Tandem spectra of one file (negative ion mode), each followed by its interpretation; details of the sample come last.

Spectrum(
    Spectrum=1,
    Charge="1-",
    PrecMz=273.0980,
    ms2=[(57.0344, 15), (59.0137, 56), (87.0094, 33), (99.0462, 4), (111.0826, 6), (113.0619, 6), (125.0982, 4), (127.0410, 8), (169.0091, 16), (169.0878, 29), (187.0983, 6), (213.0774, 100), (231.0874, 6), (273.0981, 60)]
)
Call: Ion formula C12H17O7-; adduct and structure open. Estimated probability 0.99. RT 737 s. CE 30.
Assigned peaks: m/z 57.0344 C3H5O-; m/z 59.0137 C2H3O2-; m/z 87.0094 C3H3O3- loss of C9H14O4; m/z 99.0462 C5H7O2- loss of C7H10O5; m/z 111.0826 C7H11O- loss of C5H6O6; m/z 113.0619 C6H9O2- loss of C6H8O5; m/z 125.0982 C8H13O- loss of C4H4O6; m/z 127.0410 C6H7O3- loss of C6H10O4; m/z 169.0878 C9H13O3- loss of C3H4O4; m/z 187.0983 C9H15O4- loss of C3H2O3; m/z 213.0774 C10H13O5- loss of C2H4O2; m/z 231.0874 C10H15O6- loss of C2H2O; m/z 273.0981 precursor

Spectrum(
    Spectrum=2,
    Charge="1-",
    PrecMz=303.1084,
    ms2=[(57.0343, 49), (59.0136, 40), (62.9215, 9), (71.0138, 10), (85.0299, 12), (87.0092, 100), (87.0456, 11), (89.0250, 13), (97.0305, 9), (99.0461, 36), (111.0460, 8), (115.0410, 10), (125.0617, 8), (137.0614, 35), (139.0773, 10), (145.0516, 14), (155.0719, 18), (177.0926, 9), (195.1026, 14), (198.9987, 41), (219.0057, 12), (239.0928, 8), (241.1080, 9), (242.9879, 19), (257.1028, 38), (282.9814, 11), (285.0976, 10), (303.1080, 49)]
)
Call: Ion formula C13H19O8-; adduct and structure open. Estimated probability 0.91. RT 930 s. CE 30.
Assigned peaks: m/z 57.0343 C3H5O-; m/z 59.0136 C2H3O2-; m/z 71.0138 C3H3O2-; m/z 85.0299 C4H5O2-; m/z 87.0092 C3H3O3-; m/z 87.0456 C4H7O2-; m/z 89.0250 C3H5O3-; m/z 97.0305 C5H5O2-; m/z 99.0461 C5H7O2-; m/z 111.0460 C6H7O2- loss of C7H12O6; m/z 115.0410 C5H7O3- loss of C8H12O5; m/z 125.0617 C7H9O2- loss of C6H10O6; m/z 137.0614 C8H9O2- loss of C5H10O6; m/z 139.0773 C8H11O2- loss of C5H8O6; m/z 145.0516 C6H9O4- loss of C7H10O4; m/z 155.0719 C8H11O3- loss of C5H8O5; m/z 177.0926 C11H13O2- loss of C2H6O6; m/z 195.1026 C11H15O3- loss of C2H4O5; m/z 239.0928 C12H15O5- loss of CH2O2 + H2O; m/z 241.1080 C12H17O5- loss of CH2O3; m/z 257.1028 C12H17O6- loss of CH2O2; m/z 285.0976 C13H17O7- loss of H2O; m/z 303.1080 precursor

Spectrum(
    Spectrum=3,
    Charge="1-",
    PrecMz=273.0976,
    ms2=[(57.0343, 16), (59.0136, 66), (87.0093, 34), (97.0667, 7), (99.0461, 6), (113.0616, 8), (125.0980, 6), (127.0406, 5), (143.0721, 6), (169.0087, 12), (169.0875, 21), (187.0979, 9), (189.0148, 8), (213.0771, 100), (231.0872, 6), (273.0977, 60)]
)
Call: Ion formula C12H17O7-; adduct and structure open. Estimated probability 0.99. RT 903 s. CE 30.
Assigned peaks: m/z 57.0343 C3H5O-; m/z 59.0136 C2H3O2-; m/z 87.0093 C3H3O3- loss of C9H14O4; m/z 97.0667 C6H9O- loss of C6H8O6; m/z 99.0461 C5H7O2- loss of C7H10O5; m/z 113.0616 C6H9O2- loss of C6H8O5; m/z 125.0980 C8H13O- loss of C4H4O6; m/z 127.0406 C6H7O3- loss of C6H10O4; m/z 143.0721 C7H11O3- loss of C5H6O4; m/z 169.0875 C9H13O3- loss of C3H4O4; m/z 187.0979 C9H15O4- loss of C3H2O3; m/z 213.0771 C10H13O5- loss of C2H4O2; m/z 231.0872 C10H15O6- loss of C2H2O; m/z 273.0977 precursor

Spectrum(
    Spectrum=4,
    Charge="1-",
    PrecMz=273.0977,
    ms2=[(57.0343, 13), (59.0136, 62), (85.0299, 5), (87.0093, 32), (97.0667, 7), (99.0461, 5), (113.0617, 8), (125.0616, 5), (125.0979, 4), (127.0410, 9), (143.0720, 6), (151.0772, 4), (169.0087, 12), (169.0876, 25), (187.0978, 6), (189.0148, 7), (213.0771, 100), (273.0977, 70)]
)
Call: Ion formula C12H17O7-; adduct and structure open. Estimated probability 0.99. RT 936 s. CE 30.
Assigned peaks: m/z 57.0343 C3H5O-; m/z 59.0136 C2H3O2-; m/z 85.0299 C4H5O2- loss of C8H12O5; m/z 87.0093 C3H3O3- loss of C9H14O4; m/z 97.0667 C6H9O- loss of C6H8O6; m/z 99.0461 C5H7O2- loss of C7H10O5; m/z 113.0617 C6H9O2- loss of C6H8O5; m/z 125.0616 C7H9O2- loss of C5H8O5; m/z 125.0979 C8H13O- loss of C4H4O6; m/z 127.0410 C6H7O3- loss of C6H10O4; m/z 143.0720 C7H11O3- loss of C5H6O4; m/z 151.0772 C9H11O2- loss of C3H6O5; m/z 169.0876 C9H13O3- loss of C3H4O4; m/z 187.0978 C9H15O4- loss of C3H2O3; m/z 213.0771 C10H13O5- loss of C2H4O2; m/z 273.0977 precursor

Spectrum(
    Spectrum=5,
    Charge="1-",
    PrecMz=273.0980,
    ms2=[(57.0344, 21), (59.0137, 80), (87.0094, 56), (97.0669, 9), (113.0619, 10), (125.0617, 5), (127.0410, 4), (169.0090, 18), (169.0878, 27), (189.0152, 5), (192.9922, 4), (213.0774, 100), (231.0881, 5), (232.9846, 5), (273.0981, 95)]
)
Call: Ion formula C12H17O7-; adduct and structure open. Estimated probability 0.99. RT 1326 s. CE 30.
Assigned peaks: m/z 57.0344 C3H5O-; m/z 59.0137 C2H3O2-; m/z 87.0094 C3H3O3- loss of C9H14O4; m/z 97.0669 C6H9O- loss of C6H8O6; m/z 113.0619 C6H9O2- loss of C6H8O5; m/z 125.0617 C7H9O2- loss of C5H8O5; m/z 127.0410 C6H7O3- loss of C6H10O4; m/z 169.0878 C9H13O3- loss of C3H4O4; m/z 213.0774 C10H13O5- loss of C2H4O2; m/z 231.0881 C10H15O6- loss of C2H2O; m/z 273.0981 precursor

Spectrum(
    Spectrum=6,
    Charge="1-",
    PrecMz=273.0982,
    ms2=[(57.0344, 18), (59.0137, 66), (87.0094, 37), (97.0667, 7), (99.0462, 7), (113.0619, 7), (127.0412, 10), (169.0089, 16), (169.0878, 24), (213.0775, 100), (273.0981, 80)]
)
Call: Ion formula C12H17O7-; adduct and structure open. Estimated probability 0.99. RT 770 s. CE 30.
Assigned peaks: m/z 57.0344 C3H5O-; m/z 59.0137 C2H3O2-; m/z 87.0094 C3H3O3- loss of C9H14O4; m/z 97.0667 C6H9O- loss of C6H8O6; m/z 99.0462 C5H7O2- loss of C7H10O5; m/z 169.0878 C9H13O3- loss of C3H4O4; m/z 213.0775 C10H13O5- loss of C2H4O2; m/z 273.0981 precursor

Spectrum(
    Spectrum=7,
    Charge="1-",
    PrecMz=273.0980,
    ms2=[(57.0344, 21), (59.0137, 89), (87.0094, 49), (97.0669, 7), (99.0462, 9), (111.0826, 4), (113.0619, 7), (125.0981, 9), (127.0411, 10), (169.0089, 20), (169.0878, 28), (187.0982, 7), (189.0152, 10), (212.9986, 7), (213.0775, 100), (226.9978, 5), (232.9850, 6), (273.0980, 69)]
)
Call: Ion formula C12H17O7-; adduct and structure open. Estimated probability 0.99. RT 1014 s. CE 30.
Assigned peaks: m/z 57.0344 C3H5O-; m/z 59.0137 C2H3O2-; m/z 87.0094 C3H3O3- loss of C9H14O4; m/z 97.0669 C6H9O- loss of C6H8O6; m/z 99.0462 C5H7O2- loss of C7H10O5; m/z 111.0826 C7H11O- loss of C5H6O6; m/z 125.0981 C8H13O- loss of C4H4O6; m/z 127.0411 C6H7O3- loss of C6H10O4; m/z 169.0878 C9H13O3- loss of C3H4O4; m/z 187.0982 C9H15O4- loss of C3H2O3; m/z 213.0775 C10H13O5- loss of C2H4O2; m/z 273.0980 precursor

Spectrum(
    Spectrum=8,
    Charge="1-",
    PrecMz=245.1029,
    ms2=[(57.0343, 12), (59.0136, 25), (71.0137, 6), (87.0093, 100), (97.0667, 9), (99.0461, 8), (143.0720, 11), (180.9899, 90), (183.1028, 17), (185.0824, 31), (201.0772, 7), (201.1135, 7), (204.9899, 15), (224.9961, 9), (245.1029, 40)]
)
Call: Ion formula C11H17O6-; adduct and structure open. Estimated probability 1.00. RT 936 s. CE 30.
Assigned peaks: m/z 57.0343 C3H5O- loss of C8H12O5; m/z 59.0136 C2H3O2- loss of C9H14O4; m/z 71.0137 C3H3O2- loss of C8H14O4; m/z 87.0093 C3H3O3- loss of C8H14O3; m/z 97.0667 C6H9O- loss of C5H8O5; m/z 99.0461 C5H7O2- loss of C6H10O4; m/z 143.0720 C7H11O3- loss of C4H6O3; m/z 183.1028 C10H15O3- loss of CH2O3; m/z 185.0824 C9H13O4- loss of C2H4O2; m/z 201.0772 C9H13O5- loss of C2H4O; m/z 201.1135 C10H17O4- loss of CO2; m/z 245.1029 precursor

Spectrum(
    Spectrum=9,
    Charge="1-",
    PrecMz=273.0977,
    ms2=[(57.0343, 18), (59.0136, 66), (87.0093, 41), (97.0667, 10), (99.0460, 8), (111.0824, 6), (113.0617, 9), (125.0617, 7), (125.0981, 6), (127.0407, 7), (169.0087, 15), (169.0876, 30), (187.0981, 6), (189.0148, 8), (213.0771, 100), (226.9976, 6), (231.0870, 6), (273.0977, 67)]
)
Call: Ion formula C12H17O7-; adduct and structure open. Estimated probability 0.99. RT 969 s. CE 30.
Assigned peaks: m/z 57.0343 C3H5O-; m/z 59.0136 C2H3O2-; m/z 87.0093 C3H3O3- loss of C9H14O4; m/z 97.0667 C6H9O- loss of C6H8O6; m/z 99.0460 C5H7O2- loss of C7H10O5; m/z 111.0824 C7H11O- loss of C5H6O6; m/z 113.0617 C6H9O2- loss of C6H8O5; m/z 125.0617 C7H9O2- loss of C5H8O5; m/z 125.0981 C8H13O- loss of C4H4O6; m/z 127.0407 C6H7O3- loss of C6H10O4; m/z 169.0876 C9H13O3- loss of C3H4O4; m/z 187.0981 C9H15O4- loss of C3H2O3; m/z 213.0771 C10H13O5- loss of C2H4O2; m/z 231.0870 C10H15O6- loss of C2H2O; m/z 273.0977 precursor

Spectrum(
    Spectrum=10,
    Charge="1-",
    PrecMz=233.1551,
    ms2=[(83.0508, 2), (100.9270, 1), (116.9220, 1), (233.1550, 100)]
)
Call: Ion formula C15H21O2-; adduct and structure open. Estimated probability 0.92. RT 1092 s. CE 30.
Assigned peaks: m/z 83.0508 C5H7O- loss of C10H14O; m/z 233.1550 precursor

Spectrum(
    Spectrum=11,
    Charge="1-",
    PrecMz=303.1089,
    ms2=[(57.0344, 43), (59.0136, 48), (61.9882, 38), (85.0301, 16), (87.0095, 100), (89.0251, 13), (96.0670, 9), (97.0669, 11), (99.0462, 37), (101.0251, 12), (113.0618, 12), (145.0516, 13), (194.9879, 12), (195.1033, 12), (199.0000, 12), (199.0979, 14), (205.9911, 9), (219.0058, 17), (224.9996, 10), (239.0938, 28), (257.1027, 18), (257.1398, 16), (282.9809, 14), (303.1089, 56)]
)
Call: Ion formula C13H19O8-; adduct and structure open. Estimated probability 0.91. RT 740 s. CE 30.
Assigned peaks: m/z 57.0344 C3H5O-; m/z 59.0136 C2H3O2-; m/z 85.0301 C4H5O2-; m/z 87.0095 C3H3O3-; m/z 89.0251 C3H5O3-; m/z 97.0669 C6H9O-; m/z 99.0462 C5H7O2-; m/z 101.0251 C4H5O3-; m/z 113.0618 C6H9O2- loss of C7H10O6; m/z 145.0516 C6H9O4- loss of C7H10O4; m/z 195.1033 C11H15O3- loss of C2H4O5; m/z 199.0979 C10H15O4- loss of C3H4O4; m/z 239.0938 C12H15O5- loss of CH2O2 + H2O; m/z 257.1027 C12H17O6- loss of CH2O2; m/z 303.1089 precursor

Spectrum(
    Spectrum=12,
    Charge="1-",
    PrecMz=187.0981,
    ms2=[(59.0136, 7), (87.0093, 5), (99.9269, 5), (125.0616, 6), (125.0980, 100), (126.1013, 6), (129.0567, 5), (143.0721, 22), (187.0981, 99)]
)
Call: Likely formula C9H16O4 ([M-H]-, ion C9H15O4-). Estimated probability 0.89. RT 1009 s. CE 30.
Possible structures for C9H16O4 [M-H]- (probability): Azelaic acid, O=C(O)CCCCCCCC(=O)O 0.17; Aspinonene, CC(O)C=CC(O)(CO)C1OC1C 0.04; other 0.79
Assigned peaks: m/z 59.0136 C2H3O2- loss of C7H12O2; m/z 87.0093 C3H3O3- loss of C6H12O; m/z 125.0616 C7H9O2- loss of C2H6O2; m/z 125.0980 C8H13O- loss of CH2O3; m/z 129.0567 C6H9O3- loss of C3H6O; m/z 143.0721 C7H11O3- loss of C2H4O; m/z 187.0981 precursor

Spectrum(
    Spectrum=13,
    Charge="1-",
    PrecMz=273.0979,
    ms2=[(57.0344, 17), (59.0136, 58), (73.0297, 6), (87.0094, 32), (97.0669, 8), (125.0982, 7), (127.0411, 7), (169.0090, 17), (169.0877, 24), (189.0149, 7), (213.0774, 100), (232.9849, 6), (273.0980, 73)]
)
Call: Ion formula C12H17O7-; adduct and structure open. Estimated probability 0.99. RT 802 s. CE 30.
Assigned peaks: m/z 57.0344 C3H5O-; m/z 59.0136 C2H3O2-; m/z 73.0297 C3H5O2-; m/z 87.0094 C3H3O3- loss of C9H14O4; m/z 97.0669 C6H9O- loss of C6H8O6; m/z 125.0982 C8H13O- loss of C4H4O6; m/z 127.0411 C6H7O3- loss of C6H10O4; m/z 169.0877 C9H13O3- loss of C3H4O4; m/z 213.0774 C10H13O5- loss of C2H4O2; m/z 273.0980 precursor

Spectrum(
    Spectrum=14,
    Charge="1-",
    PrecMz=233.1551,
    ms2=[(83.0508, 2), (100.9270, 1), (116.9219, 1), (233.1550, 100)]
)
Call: Ion formula C15H21O2-; adduct and structure open. Estimated probability 0.93. RT 1160 s. CE 30.
Assigned peaks: m/z 83.0508 C5H7O- loss of C10H14O; m/z 233.1550 precursor

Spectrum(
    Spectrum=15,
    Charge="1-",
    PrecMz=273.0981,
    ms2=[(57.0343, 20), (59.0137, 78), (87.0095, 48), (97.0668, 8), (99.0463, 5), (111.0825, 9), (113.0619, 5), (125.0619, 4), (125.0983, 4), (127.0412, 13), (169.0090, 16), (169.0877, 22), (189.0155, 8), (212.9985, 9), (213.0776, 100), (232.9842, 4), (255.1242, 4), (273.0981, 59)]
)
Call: Ion formula C12H17O7-; adduct and structure open. Estimated probability 0.99. RT 1359 s. CE 30.
Assigned peaks: m/z 57.0343 C3H5O-; m/z 59.0137 C2H3O2-; m/z 87.0095 C3H3O3- loss of C9H14O4; m/z 97.0668 C6H9O- loss of C6H8O6; m/z 111.0825 C7H11O- loss of C5H6O6; m/z 169.0877 C9H13O3- loss of C3H4O4; m/z 213.0776 C10H13O5- loss of C2H4O2; m/z 273.0981 precursor

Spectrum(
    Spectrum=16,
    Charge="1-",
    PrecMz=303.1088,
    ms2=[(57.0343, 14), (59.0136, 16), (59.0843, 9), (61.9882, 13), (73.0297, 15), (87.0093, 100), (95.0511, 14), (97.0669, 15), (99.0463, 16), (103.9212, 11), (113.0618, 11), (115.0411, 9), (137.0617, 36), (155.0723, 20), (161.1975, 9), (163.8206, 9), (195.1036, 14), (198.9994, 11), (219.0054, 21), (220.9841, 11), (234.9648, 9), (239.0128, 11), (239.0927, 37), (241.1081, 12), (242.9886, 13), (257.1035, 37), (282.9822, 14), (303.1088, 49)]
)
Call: Ion formula C13H19O8-; adduct and structure open. Estimated probability 0.91. RT 800 s. CE 30.
Assigned peaks: m/z 57.0343 C3H5O-; m/z 59.0136 C2H3O2-; m/z 73.0297 C3H5O2-; m/z 87.0093 C3H3O3-; m/z 95.0511 C6H7O-; m/z 97.0669 C6H9O-; m/z 113.0618 C6H9O2- loss of C7H10O6; m/z 115.0411 C5H7O3- loss of C8H12O5; m/z 137.0617 C8H9O2- loss of C5H10O6; m/z 155.0723 C8H11O3- loss of C5H8O5; m/z 195.1036 C11H15O3- loss of C2H4O5; m/z 239.0927 C12H15O5- loss of CH2O2 + H2O; m/z 241.1081 C12H17O5- loss of CH2O3; m/z 257.1035 C12H17O6- loss of CH2O2; m/z 303.1088 precursor

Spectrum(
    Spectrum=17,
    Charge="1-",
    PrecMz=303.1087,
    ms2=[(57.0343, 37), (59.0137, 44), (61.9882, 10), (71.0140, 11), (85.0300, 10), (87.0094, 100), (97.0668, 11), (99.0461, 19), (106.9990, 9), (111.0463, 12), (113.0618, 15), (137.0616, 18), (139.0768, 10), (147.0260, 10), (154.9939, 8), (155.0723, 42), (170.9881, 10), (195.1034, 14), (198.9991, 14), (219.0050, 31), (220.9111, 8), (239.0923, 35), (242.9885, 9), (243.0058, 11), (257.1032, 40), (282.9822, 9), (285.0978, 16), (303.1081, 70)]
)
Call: Ion formula C13H19O8-; adduct and structure open. Estimated probability 0.91. RT 885 s. CE 30.
Assigned peaks: m/z 57.0343 C3H5O-; m/z 59.0137 C2H3O2-; m/z 71.0140 C3H3O2-; m/z 85.0300 C4H5O2-; m/z 87.0094 C3H3O3-; m/z 97.0668 C6H9O-; m/z 99.0461 C5H7O2-; m/z 106.9990 C2H3O5- loss of C11H16O3; m/z 113.0618 C6H9O2- loss of C7H10O6; m/z 137.0616 C8H9O2- loss of C5H10O6; m/z 139.0768 C8H11O2- loss of C5H8O6; m/z 155.0723 C8H11O3- loss of C5H8O5; m/z 195.1034 C11H15O3- loss of C2H4O5; m/z 239.0923 C12H15O5- loss of CH2O2 + H2O; m/z 257.1032 C12H17O6- loss of CH2O2; m/z 285.0978 C13H17O7- loss of H2O; m/z 303.1081 precursor

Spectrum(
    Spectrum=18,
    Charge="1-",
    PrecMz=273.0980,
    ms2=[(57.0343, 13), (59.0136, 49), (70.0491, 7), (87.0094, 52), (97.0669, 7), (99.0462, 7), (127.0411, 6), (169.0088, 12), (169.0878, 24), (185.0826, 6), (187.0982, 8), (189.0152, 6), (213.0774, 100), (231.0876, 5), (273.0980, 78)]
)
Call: Ion formula C12H17O7-; adduct and structure open. Estimated probability 0.99. RT 1250 s. CE 30.
Assigned peaks: m/z 57.0343 C3H5O-; m/z 59.0136 C2H3O2-; m/z 87.0094 C3H3O3- loss of C9H14O4; m/z 97.0669 C6H9O- loss of C6H8O6; m/z 99.0462 C5H7O2- loss of C7H10O5; m/z 127.0411 C6H7O3- loss of C6H10O4; m/z 169.0878 C9H13O3- loss of C3H4O4; m/z 185.0826 C9H13O4- loss of C3H4O3; m/z 187.0982 C9H15O4- loss of C3H2O3; m/z 213.0774 C10H13O5- loss of C2H4O2; m/z 231.0876 C10H15O6- loss of C2H2O; m/z 273.0980 precursor

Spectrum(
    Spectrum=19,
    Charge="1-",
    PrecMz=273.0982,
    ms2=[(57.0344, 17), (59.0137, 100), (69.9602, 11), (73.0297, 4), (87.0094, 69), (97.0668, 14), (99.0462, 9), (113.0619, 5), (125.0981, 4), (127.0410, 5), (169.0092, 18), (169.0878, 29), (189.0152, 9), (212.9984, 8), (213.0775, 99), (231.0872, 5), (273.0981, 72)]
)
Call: Ion formula C12H17O7-; adduct and structure open. Estimated probability 0.99. RT 1060 s. CE 30.
Assigned peaks: m/z 57.0344 C3H5O-; m/z 59.0137 C2H3O2-; m/z 73.0297 C3H5O2-; m/z 87.0094 C3H3O3- loss of C9H14O4; m/z 97.0668 C6H9O- loss of C6H8O6; m/z 99.0462 C5H7O2- loss of C7H10O5; m/z 125.0981 C8H13O- loss of C4H4O6; m/z 127.0410 C6H7O3- loss of C6H10O4; m/z 169.0878 C9H13O3- loss of C3H4O4; m/z 213.0775 C10H13O5- loss of C2H4O2; m/z 231.0872 C10H15O6- loss of C2H2O; m/z 273.0981 precursor

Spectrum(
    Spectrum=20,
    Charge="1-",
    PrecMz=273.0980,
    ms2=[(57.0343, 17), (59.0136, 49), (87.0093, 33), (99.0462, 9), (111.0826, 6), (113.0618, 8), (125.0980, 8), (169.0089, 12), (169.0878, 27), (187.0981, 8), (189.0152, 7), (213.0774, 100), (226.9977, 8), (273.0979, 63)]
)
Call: Ion formula C12H17O7-; adduct and structure open. Estimated probability 0.99. RT 836 s. CE 30.
Assigned peaks: m/z 57.0343 C3H5O-; m/z 59.0136 C2H3O2-; m/z 87.0093 C3H3O3- loss of C9H14O4; m/z 99.0462 C5H7O2- loss of C7H10O5; m/z 111.0826 C7H11O- loss of C5H6O6; m/z 113.0618 C6H9O2- loss of C6H8O5; m/z 125.0980 C8H13O- loss of C4H4O6; m/z 169.0878 C9H13O3- loss of C3H4O4; m/z 187.0981 C9H15O4- loss of C3H2O3; m/z 213.0774 C10H13O5- loss of C2H4O2; m/z 273.0979 precursor

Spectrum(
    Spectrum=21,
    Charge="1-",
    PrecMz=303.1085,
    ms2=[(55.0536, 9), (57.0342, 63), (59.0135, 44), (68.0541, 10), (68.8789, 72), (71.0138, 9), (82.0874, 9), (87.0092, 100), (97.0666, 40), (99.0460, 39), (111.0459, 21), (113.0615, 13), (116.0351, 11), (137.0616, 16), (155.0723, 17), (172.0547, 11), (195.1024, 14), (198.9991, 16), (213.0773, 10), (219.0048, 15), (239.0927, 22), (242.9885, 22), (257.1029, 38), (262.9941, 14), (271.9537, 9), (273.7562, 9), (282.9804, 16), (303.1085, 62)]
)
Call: Ion formula C13H19O8-; adduct and structure open. Estimated probability 0.91. RT 991 s. CE 30.
Assigned peaks: m/z 57.0342 C3H5O-; m/z 59.0135 C2H3O2-; m/z 71.0138 C3H3O2-; m/z 87.0092 C3H3O3-; m/z 97.0666 C6H9O-; m/z 99.0460 C5H7O2-; m/z 111.0459 C6H7O2- loss of C7H12O6; m/z 113.0615 C6H9O2- loss of C7H10O6; m/z 137.0616 C8H9O2- loss of C5H10O6; m/z 155.0723 C8H11O3- loss of C5H8O5; m/z 195.1024 C11H15O3- loss of C2H4O5; m/z 213.0773 C10H13O5- loss of C3H6O3; m/z 239.0927 C12H15O5- loss of CH2O2 + H2O; m/z 257.1029 C12H17O6- loss of CH2O2; m/z 303.1085 precursor

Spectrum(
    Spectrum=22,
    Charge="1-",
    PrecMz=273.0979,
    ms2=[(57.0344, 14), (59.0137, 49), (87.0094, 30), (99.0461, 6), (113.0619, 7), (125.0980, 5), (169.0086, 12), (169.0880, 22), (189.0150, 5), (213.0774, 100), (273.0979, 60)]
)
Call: Ion formula C12H17O7-; adduct and structure open. Estimated probability 0.99. RT 869 s. CE 30.
Assigned peaks: m/z 57.0344 C3H5O-; m/z 59.0137 C2H3O2-; m/z 87.0094 C3H3O3- loss of C9H14O4; m/z 99.0461 C5H7O2- loss of C7H10O5; m/z 125.0980 C8H13O- loss of C4H4O6; m/z 169.0880 C9H13O3- loss of C3H4O4; m/z 213.0774 C10H13O5- loss of C2H4O2; m/z 273.0979 precursor

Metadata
Organism or sample type: Homo sapiens
Mass spectrometer: Thermo Q Exactive Orbitrap
Extract: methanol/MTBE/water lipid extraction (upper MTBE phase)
Material: pancreatic cancer cells
Strain: MiaPaCa-2
This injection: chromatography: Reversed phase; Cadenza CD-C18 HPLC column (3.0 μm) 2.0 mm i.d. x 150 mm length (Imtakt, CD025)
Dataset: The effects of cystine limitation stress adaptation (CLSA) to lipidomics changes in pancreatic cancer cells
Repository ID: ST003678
